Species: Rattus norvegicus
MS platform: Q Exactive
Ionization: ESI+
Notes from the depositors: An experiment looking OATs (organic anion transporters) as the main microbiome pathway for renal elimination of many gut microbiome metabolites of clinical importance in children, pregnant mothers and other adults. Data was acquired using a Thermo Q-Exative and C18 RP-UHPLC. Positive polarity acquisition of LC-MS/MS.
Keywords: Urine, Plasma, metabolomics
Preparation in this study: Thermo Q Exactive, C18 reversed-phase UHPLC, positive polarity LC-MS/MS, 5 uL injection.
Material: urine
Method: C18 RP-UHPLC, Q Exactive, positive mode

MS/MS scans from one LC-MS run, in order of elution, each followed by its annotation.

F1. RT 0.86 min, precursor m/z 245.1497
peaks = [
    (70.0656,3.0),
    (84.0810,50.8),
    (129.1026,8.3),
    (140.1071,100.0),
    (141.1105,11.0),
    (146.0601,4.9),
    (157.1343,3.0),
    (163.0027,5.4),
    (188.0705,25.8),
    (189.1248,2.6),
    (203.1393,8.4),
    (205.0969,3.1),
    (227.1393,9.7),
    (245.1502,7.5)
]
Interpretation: Ion C11H21N2O4+, likely [M+H]+ of C11H20N2O4; structure open. Class: Carboxylic acids and derivatives.
Peak assignments: 84.0810 C5H10N+ | 129.1026 C6H13N2O+ | 140.1071 C8H14NO+ | 146.0601 C9H8NO+ (C2H13NO3 lost) | 203.1393 C9H19N2O3+ (C2H2O lost) | 227.1393 C11H19N2O3+ (H2O lost) | 245.1502 precursor
Ranked candidates for C11H20N2O4 [M+H]+: 0.22 2-acetamido-6-(propanoylamino)hexanoic acid, CCC(=O)NCCCCC(NC(C)=O)C(=O)O (in silico) | 0.78 something else

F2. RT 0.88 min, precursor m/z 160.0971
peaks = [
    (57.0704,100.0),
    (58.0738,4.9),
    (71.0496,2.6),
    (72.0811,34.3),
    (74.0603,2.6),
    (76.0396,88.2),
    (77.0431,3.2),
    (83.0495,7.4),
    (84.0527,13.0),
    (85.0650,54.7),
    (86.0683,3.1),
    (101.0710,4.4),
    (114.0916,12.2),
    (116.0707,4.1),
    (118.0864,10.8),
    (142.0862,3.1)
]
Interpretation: Composition C7H14NO3+; not identified further. Class: Carboxylic acids and derivatives.
Peak assignments: 57.0704 C4H9+ | 72.0811 C4H10N+ (C3H4O3 lost) | 76.0396 C2H6NO2+ (C5H8O lost) | 83.0495 C5H7O+ (C2H7NO2 lost) | 85.0650 C5H9O+ (C2H5NO2 lost) | 114.0916 C6H12NO+ (CH2O2 lost) | 116.0707 C5H10NO2+ (C2H4O lost) | 118.0864 C5H12NO2+ (C2H2O lost)

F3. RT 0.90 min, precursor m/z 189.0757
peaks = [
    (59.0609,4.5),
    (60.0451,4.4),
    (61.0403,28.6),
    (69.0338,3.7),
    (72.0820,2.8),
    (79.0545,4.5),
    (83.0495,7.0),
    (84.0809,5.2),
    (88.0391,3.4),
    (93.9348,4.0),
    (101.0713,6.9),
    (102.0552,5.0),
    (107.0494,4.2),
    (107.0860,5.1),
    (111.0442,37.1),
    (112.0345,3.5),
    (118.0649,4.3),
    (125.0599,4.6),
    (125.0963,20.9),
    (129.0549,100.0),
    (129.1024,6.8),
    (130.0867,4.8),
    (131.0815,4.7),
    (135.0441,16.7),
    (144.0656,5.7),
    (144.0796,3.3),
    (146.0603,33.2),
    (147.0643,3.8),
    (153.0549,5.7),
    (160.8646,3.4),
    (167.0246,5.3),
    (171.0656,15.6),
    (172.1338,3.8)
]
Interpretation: Composition C8H13O5+; not identified further.
Peak assignments: 79.0545 C6H7+ | 83.0495 C5H7O+ | 107.0494 C7H7O+ (CH6O4 lost) | 111.0442 C6H7O2+ (C2H6O3 lost) | 125.0599 C7H9O2+ (CH2O2 + H2O lost) | 129.0549 C6H9O3+ (C2H4O2 lost) | 135.0441 C8H7O2+ (3 H2O lost) | 153.0549 C8H9O3+ (2 H2O lost) | 171.0656 C8H11O4+ (H2O lost)
Ranked candidates for C8H12O5 [M+H]+: 0.41 2-[(2S,5R)-5-(carboxymethyl)oxolan-2-yl]acetic acid, O=C(O)CC1CCC(CC(=O)O)O1 | 0.59 something else

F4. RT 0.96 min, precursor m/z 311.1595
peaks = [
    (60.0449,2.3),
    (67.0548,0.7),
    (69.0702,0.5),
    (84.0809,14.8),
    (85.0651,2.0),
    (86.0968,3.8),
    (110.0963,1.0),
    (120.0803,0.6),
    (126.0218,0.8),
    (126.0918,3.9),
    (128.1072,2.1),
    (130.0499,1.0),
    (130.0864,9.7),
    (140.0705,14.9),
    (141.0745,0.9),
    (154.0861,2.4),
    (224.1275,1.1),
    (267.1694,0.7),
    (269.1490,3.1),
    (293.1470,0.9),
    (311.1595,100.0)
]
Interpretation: Ion C15H23N2O5+, likely [M+H]+ of C15H22N2O5; structure open. Class: Carboxylic acids and derivatives.
Peak assignments: 60.0449 C2H6NO+ | 67.0548 C5H7+ | 84.0809 C5H10N+ | 85.0651 C5H9O+ | 86.0968 C5H12N+ | 110.0963 C7H12N+ | 120.0803 C8H10N+ | 126.0918 C7H12NO+ | 128.1072 C7H14NO+ | 130.0499 C5H8NO3+ | 130.0864 C6H12NO2+ | 140.0705 C7H10NO2+ | 154.0861 C8H12NO2+ | 224.1275 C12H18NO3+ (C3H5NO2 lost) | 267.1694 C14H23N2O3+ (CO2 lost) | 269.1490 C13H21N2O4+ (C2H2O lost) | 311.1595 precursor
Ranked candidates for C15H22N2O5 [M+H]+: 0.07 COc1cn(CCCCC(NC(C)=O)C(=O)O)c(C)cc1=O (in silico) | 0.03 CCc1c(O)c(=O)ccn1CCCCC(NC(C)=O)C(=O)O (in silico) | 0.90 something else

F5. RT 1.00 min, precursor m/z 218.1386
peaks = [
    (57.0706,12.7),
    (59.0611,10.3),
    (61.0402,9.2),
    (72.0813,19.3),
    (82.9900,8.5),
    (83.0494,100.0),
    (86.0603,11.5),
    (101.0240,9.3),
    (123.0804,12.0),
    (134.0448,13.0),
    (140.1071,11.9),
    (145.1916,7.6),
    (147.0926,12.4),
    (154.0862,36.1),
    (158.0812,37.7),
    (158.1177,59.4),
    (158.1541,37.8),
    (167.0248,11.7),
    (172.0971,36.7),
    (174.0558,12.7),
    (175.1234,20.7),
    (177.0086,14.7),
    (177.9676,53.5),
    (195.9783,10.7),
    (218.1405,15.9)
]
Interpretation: Composition C10H20NO4+; not identified further.
Peak assignments: 57.0706 C4H9+ | 72.0813 C4H10N+ | 83.0494 C5H7O+ | 86.0603 C4H8NO+ | 101.0240 C4H5O3+ | 123.0804 C8H11O+ (C2H9NO3 lost) | 134.0448 C4H8NO4+ (C6H12 lost) | 140.1071 C8H14NO+ (C2H6O3 lost) | 154.0862 C8H12NO2+ (C2H8O2 lost) | 158.0812 C7H12NO3+ (C3H8O lost) | 158.1177 C8H16NO2+ (C2H4O2 lost) | 172.0971 C8H14NO3+ (C2H6O lost) | 218.1405 precursor

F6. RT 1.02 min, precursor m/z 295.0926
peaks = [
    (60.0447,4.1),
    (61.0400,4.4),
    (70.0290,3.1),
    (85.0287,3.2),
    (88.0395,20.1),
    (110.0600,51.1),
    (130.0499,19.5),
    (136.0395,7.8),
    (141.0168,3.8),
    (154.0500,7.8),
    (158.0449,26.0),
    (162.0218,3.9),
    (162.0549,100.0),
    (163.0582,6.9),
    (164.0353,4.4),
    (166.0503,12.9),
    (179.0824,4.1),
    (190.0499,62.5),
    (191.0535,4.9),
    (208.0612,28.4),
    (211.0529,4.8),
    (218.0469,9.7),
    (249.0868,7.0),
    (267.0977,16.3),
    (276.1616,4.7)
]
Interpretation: Ion C13H15N2O6+, likely [M+H]+ of C13H14N2O6; structure open.
Peak assignments: 60.0447 C2H6NO+ | 88.0395 C3H6NO2+ | 110.0600 C6H8NO+ | 130.0499 C5H8NO3+ | 136.0395 C7H6NO2+ | 154.0500 C7H8NO3+ | 158.0449 C6H8NO4+ | 162.0549 C9H8NO2+ | 166.0503 C8H8NO3+ | 179.0824 C9H11N2O2+ | 190.0499 C10H8NO3+ | 208.0612 C10H10NO4+ (C3H5NO2 lost) | 249.0868 C12H13N2O4+ (CH2O2 lost) | 267.0977 C12H15N2O5+ (CO lost)

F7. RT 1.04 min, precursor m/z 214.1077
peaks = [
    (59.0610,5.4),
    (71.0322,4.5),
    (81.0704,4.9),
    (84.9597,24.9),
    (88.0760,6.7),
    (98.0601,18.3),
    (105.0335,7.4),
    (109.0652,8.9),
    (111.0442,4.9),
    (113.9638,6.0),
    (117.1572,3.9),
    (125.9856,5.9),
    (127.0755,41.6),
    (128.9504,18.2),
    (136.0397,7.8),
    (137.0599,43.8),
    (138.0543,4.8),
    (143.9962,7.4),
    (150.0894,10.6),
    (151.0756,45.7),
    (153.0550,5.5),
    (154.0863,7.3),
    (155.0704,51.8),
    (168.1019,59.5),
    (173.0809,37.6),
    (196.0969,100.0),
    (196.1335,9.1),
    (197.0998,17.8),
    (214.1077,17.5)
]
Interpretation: Composition C10H16NO4+; not identified further.
Peak assignments: 81.0704 C6H9+ | 88.0760 C4H10NO+ | 98.0601 C5H8NO+ | 105.0335 C7H5O+ | 109.0652 C7H9O+ | 111.0442 C6H7O2+ | 127.0755 C7H11O2+ (C3H5NO2 lost) | 136.0397 C7H6NO2+ (C3H10O2 lost) | 137.0599 C8H9O2+ (C2H7NO2 lost) | 138.0543 C7H8NO2+ (C3H8O2 lost) | 151.0756 C9H11O2+ (CH5NO2 lost) | 153.0550 C8H9O3+ (C2H7NO lost) | 154.0863 C8H12NO2+ (C2H4O2 lost) | 155.0704 C8H11O3+ (C2H5NO lost) | 168.1019 C9H14NO2+ (CH2O2 lost) | 173.0809 C8H13O4+ (C2H3N lost) | 196.0969 C10H14NO3+ (H2O lost) | 214.1077 precursor

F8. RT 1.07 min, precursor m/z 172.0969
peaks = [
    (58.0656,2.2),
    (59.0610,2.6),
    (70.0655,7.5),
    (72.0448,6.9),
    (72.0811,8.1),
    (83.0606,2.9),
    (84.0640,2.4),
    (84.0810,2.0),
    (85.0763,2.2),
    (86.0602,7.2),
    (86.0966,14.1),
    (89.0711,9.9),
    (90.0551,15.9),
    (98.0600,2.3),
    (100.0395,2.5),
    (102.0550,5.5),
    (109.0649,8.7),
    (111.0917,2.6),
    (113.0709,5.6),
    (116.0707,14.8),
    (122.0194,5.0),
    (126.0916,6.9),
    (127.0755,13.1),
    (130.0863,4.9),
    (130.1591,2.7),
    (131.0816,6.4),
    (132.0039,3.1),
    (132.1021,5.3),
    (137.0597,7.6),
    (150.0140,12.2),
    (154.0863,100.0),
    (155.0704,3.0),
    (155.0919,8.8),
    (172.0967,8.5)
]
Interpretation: Ion C8H14NO3+, likely [M+H]+ of C8H13NO3; structure open.
Peak assignments: 70.0655 C4H8N+ | 72.0448 C3H6NO+ | 72.0811 C4H10N+ | 86.0602 C4H8NO+ (C4H6O2 lost) | 86.0966 C5H12N+ (C3H2O3 lost) | 90.0551 C3H8NO2+ (C5H6O lost) | 102.0550 C4H8NO2+ (C4H6O lost) | 109.0649 C7H9O+ (CH5NO2 lost) | 116.0707 C5H10NO2+ (C3H4O lost) | 126.0916 C7H12NO+ (CH2O2 lost) | 127.0755 C7H11O2+ (CH3NO lost) | 130.0863 C6H12NO2+ (C2H2O lost) | 137.0597 C8H9O2+ (H2O + NH3 lost) | 154.0863 C8H12NO2+ (H2O lost) | 172.0967 precursor

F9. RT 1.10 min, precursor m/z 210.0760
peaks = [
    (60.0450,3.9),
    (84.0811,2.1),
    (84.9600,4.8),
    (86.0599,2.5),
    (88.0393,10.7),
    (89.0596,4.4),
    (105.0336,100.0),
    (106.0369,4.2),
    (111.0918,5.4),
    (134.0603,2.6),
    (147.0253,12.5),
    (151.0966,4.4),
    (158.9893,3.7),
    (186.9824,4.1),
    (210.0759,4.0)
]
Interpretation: Ion C10H12NO4+, likely [M+H]+ of C10H11NO4; structure open.
Peak assignments: 88.0393 C3H6NO2+ | 89.0596 C4H9O2+ | 105.0336 C7H5O+ | 210.0759 precursor

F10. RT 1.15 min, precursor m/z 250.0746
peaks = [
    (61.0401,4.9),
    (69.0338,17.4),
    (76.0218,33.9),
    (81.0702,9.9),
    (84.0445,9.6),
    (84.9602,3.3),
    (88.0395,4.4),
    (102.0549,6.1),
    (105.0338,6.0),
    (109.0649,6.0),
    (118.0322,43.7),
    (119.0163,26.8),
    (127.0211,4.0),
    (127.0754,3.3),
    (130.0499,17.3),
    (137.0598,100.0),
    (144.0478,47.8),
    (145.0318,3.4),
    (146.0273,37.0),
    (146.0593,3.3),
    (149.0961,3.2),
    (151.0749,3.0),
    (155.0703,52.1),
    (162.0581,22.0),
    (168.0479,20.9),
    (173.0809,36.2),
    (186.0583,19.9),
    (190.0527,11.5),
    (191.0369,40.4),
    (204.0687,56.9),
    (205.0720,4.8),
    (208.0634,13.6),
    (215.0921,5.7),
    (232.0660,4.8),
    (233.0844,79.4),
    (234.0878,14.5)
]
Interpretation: Ion C9H16NO5S+, likely [M+H]+ of C9H15NO5S; structure open. Class: Carboxylic acids and derivatives.
Peak assignments: 69.0338 C4H5O+ | 76.0218 C2H6NS+ | 81.0702 C6H9+ | 84.0445 C4H6NO+ | 88.0395 C3H6NO2+ | 102.0549 C4H8NO2+ | 105.0338 C7H5O+ | 109.0649 C7H9O+ | 118.0322 C4H8NOS+ | 119.0163 C4H7O2S+ | 127.0211 C6H7OS+ | 130.0499 C5H8NO3+ | 137.0598 C8H9O2+ | 144.0478 C6H10NOS+ | 146.0273 C5H8NO2S+ | 155.0703 C8H11O3+ (CH5NO2S lost) | 162.0581 C6H12NO2S+ (C3H4O3 lost) | 168.0479 C8H10NOS+ (CH6O4 lost) | 173.0809 C8H13O4+ (CH3NOS lost) | 186.0583 C8H12NO2S+ (CH2O2 + H2O lost) | 190.0527 C7H12NO3S+ (C2H4O2 lost) | 191.0369 C7H11O4S+ (C2H5NO lost) | 204.0687 C8H14NO3S+ (CH2O2 lost) | 208.0634 C7H14NO4S+ (C2H2O lost)
Ranked candidates for C9H15NO5S [M+H]+: 0.15 CC(=O)NC(CSCC(C)C(=O)O)C(=O)O | 0.10 3-[(2R)-2-acetamido-2-carboxyethyl]sulfanylbutanoic acid, CC(=O)NC(CSC(C)CC(=O)O)C(=O)O | 0.75 something else

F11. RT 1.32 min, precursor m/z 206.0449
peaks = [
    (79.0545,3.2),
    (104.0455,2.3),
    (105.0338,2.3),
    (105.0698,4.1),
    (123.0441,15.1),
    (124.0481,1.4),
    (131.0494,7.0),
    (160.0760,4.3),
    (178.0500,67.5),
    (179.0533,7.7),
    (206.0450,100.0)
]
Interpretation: Ion C10H8NO4+, likely [M+H]+ of C10H7NO4; structure open. Class: Quinolines and derivatives.
Peak assignments: 123.0441 C7H7O2+ (C3HNO2 lost) | 131.0494 C9H7O+ (CHNO3 lost) | 178.0500 C9H8NO3+ (CO lost) | 206.0450 precursor
Ranked candidates for C10H7NO4 [M+H]+: 0.34 xanthurenic acid, O=C(O)c1cc(O)c2cccc(O)c2n1 | 0.05 6-hydroxykynurenic acid, O=C(O)c1cc(=O)c2cc(O)ccc2[nH]1 | 0.04 (8-hydroxy-4-oxo-1H-quinolin-2-yl) formate, O=COc1cc(=O)c2cccc(O)c2[nH]1 | 0.57 something else

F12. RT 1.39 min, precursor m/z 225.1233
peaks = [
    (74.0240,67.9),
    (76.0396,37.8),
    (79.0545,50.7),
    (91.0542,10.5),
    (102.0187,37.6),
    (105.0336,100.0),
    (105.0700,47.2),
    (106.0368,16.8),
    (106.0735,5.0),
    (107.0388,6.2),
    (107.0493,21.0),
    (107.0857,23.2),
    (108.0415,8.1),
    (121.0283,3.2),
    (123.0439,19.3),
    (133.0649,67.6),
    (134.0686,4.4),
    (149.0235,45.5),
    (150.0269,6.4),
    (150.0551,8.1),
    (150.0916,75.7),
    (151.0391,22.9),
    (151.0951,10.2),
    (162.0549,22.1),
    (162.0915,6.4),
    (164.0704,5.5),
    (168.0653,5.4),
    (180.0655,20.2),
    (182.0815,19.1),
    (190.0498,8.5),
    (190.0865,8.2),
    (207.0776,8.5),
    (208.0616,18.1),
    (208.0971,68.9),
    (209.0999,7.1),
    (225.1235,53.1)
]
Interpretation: Ion C11H17N2O3+, likely [M+H]+ of C11H16N2O3; structure open.
Peak assignments: 74.0240 C2H4NO2+ | 76.0396 C2H6NO2+ | 79.0545 C6H7+ | 91.0542 C7H7+ | 102.0187 C3H4NO3+ | 105.0336 C7H5O+ | 105.0700 C8H9+ | 107.0493 C7H7O+ | 107.0857 C8H11+ | 123.0439 C7H7O2+ | 133.0649 C9H9O+ (C2H8N2O2 lost) | 150.0551 C8H8NO2+ (C3H9NO lost) | 150.0916 C9H12NO+ (C2H5NO2 lost) | 151.0391 C8H7O3+ (C3H10N2 lost) | 162.0549 C9H8NO2+ (C2H9NO lost) | 162.0915 C10H12NO+ (CH5NO2 lost) | 164.0704 C9H10NO2+ (C2H7NO lost) | 168.0653 C8H10NO3+ (C3H7N lost) | 180.0655 C9H10NO3+ (C2H7N lost) | 182.0815 C9H12NO3+ (C2H5N lost) | 190.0865 C11H12NO2+ (H2O + NH3 lost) | 208.0971 C11H14NO3+ (NH3 lost) | 225.1235 precursor

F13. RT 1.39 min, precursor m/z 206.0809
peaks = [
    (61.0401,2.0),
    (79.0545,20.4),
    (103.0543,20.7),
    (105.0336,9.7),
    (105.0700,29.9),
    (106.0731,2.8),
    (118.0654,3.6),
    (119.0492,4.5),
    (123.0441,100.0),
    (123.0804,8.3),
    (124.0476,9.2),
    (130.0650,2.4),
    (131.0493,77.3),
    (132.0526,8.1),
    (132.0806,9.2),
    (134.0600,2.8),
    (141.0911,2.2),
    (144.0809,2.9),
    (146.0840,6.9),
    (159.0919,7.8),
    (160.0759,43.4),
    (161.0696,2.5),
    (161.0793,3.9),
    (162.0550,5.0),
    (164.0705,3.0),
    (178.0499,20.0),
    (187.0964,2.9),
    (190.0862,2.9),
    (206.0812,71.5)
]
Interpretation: Ion C11H12NO3+, likely [M+H]+ of C11H11NO3; structure open.
Peak assignments: 79.0545 C6H7+ | 103.0543 C8H7+ | 105.0336 C7H5O+ | 105.0700 C8H9+ | 119.0492 C8H7O+ (C3H5NO2 lost) | 123.0441 C7H7O2+ (C4H5NO lost) | 123.0804 C8H11O+ (C3HNO2 lost) | 131.0493 C9H7O+ (C2H5NO2 lost) | 132.0806 C9H10N+ (C2H2O3 lost) | 160.0759 C10H10NO+ (CH2O2 lost) | 162.0550 C9H8NO2+ (C2H4O lost) | 178.0499 C9H8NO3+ (C2H4 lost) | 206.0812 precursor

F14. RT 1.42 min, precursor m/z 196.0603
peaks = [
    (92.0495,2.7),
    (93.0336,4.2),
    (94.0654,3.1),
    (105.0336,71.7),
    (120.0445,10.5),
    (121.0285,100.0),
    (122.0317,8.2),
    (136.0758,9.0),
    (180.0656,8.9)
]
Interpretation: Ion C9H10NO4+, likely [M+H]+ of C9H9NO4; structure open.
Peak assignments: 93.0336 C6H5O+ | 105.0336 C7H5O+ (C2H5NO3 lost) | 120.0445 C7H6NO+ (C2H4O3 lost) | 121.0285 C7H5O2+ (C2H5NO2 lost)
Ranked candidates for C9H9NO4 [M+H]+: 0.06 m-Hydroxyhippuric acid, O=C(O)CNC(=O)c1cccc(O)c1 | 0.05 Salicyluric acid, O=C(O)CNC(=O)c1ccccc1O | 0.89 something else

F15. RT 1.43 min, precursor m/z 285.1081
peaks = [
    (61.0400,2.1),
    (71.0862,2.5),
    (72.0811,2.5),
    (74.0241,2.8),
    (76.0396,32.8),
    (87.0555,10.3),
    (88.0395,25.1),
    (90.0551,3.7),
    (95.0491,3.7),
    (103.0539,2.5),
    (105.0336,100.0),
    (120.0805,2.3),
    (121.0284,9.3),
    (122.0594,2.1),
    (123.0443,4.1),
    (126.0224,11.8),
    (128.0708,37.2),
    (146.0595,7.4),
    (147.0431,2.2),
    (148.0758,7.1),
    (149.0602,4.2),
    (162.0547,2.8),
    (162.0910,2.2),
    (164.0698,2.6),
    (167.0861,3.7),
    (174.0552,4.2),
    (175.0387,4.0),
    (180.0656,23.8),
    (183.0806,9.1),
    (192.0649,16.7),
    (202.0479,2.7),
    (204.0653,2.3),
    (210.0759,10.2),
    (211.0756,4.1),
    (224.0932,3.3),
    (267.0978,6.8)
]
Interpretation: Composition C12H17N2O6+; not identified further.
Peak assignments: 76.0396 C2H6NO2+ | 87.0555 C3H7N2O+ | 88.0395 C3H6NO2+ | 105.0336 C7H5O+ | 121.0284 C7H5O2+ | 123.0443 C7H7O2+ | 128.0708 C6H10NO2+ | 146.0595 C9H8NO+ | 148.0758 C9H10NO+ | 149.0602 C9H9O2+ | 174.0552 C10H8NO2+ | 180.0656 C9H10NO3+ | 192.0649 C10H10NO3+ (C2H7NO3 lost) | 210.0759 C10H12NO4+ (C2H5NO2 lost) | 267.0978 C12H15N2O5+ (H2O lost)

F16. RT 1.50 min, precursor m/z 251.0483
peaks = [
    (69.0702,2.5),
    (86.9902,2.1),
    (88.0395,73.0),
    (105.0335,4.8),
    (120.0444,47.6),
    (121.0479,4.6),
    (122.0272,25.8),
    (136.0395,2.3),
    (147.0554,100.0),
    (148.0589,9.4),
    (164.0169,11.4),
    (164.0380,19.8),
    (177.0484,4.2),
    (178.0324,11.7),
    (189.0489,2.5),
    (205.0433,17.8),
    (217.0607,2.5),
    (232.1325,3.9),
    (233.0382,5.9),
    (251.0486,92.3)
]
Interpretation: Ion C11H11N2O3S+, likely [M+H]+ of C11H10N2O3S; structure open.
Peak assignments: 88.0395 C3H6NO2+ | 105.0335 C7H5O+ | 120.0444 C7H6NO+ | 147.0554 C8H7N2O+ | 164.0169 C8H6NOS+ (C3H5NO2 lost) | 177.0484 C9H9N2S+ (C2H2O3 lost) | 178.0324 C9H8NOS+ (C2H3NO2 lost) | 205.0433 C10H9N2OS+ (CH2O2 lost) | 233.0382 C11H9N2O2S+ (H2O lost) | 251.0486 precursor
Ranked candidates for C11H10N2O3S [M+H]+: 0.26 O=C(O)C1CSC2(N1)C(=O)Nc1ccccc12 | 0.09 O=C(O)C1CSC2Nc3ccccc3C(=O)N21 (in silico) | 0.65 something else

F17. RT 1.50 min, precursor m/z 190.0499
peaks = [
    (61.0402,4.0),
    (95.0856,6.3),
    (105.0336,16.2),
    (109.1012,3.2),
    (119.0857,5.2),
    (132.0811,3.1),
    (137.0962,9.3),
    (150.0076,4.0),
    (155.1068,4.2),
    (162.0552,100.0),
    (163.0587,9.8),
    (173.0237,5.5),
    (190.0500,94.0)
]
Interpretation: Ion C10H8NO3+, likely [M+H]+ of C10H7NO3; structure open.
Peak assignments: 105.0336 C7H5O+ (C3H3NO2 lost) | 162.0552 C9H8NO2+ (CO lost) | 190.0500 precursor
Ranked candidates for C10H7NO3 [M+H]+: 0.43 Kynurenic acid, O=C(O)c1cc(=O)c2ccccc2[nH]1 | 0.10 (8-hydroxyquinolin-2-yl) formate, O=COc1ccc2cccc(O)c2n1 | 0.03 8-hydroxy-2-quinolinecarboxylic acid, O=C(O)c1ccc2cccc(O)c2n1 | 0.44 something else

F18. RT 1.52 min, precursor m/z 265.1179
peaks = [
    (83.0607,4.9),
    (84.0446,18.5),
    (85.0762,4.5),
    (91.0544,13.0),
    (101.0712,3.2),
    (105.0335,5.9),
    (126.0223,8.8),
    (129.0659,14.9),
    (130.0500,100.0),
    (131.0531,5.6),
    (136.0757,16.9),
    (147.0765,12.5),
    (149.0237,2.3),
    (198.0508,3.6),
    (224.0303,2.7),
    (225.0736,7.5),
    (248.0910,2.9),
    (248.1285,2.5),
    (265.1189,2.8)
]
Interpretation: [M+H]+, C13H16N2O4, NC(=O)CCC(NC(=O)Cc1ccccc1)C(=O)O, Phenylacetylglutamine [level 2]. Class: Organic acids and derivatives / Carboxylic acids and derivatives.
Peak assignments: 83.0607 C4H7N2+ | 84.0446 C4H6NO+ | 91.0544 C7H7+ benzyl/tropylium | 101.0712 C4H9N2O+ | 129.0659 C5H9N2O2+ | 130.0500 C5H8NO3+ from *C(CCC(N)=O)C(=O)O | 136.0757 C8H10NO+ from *NC(=O)Cc1ccccc1 | 147.0765 C5H11N2O3+ from *NC(CCC(N)=O)C(=O)O | 248.0910 C13H14NO4+ (NH3 lost) | 265.1189 precursor
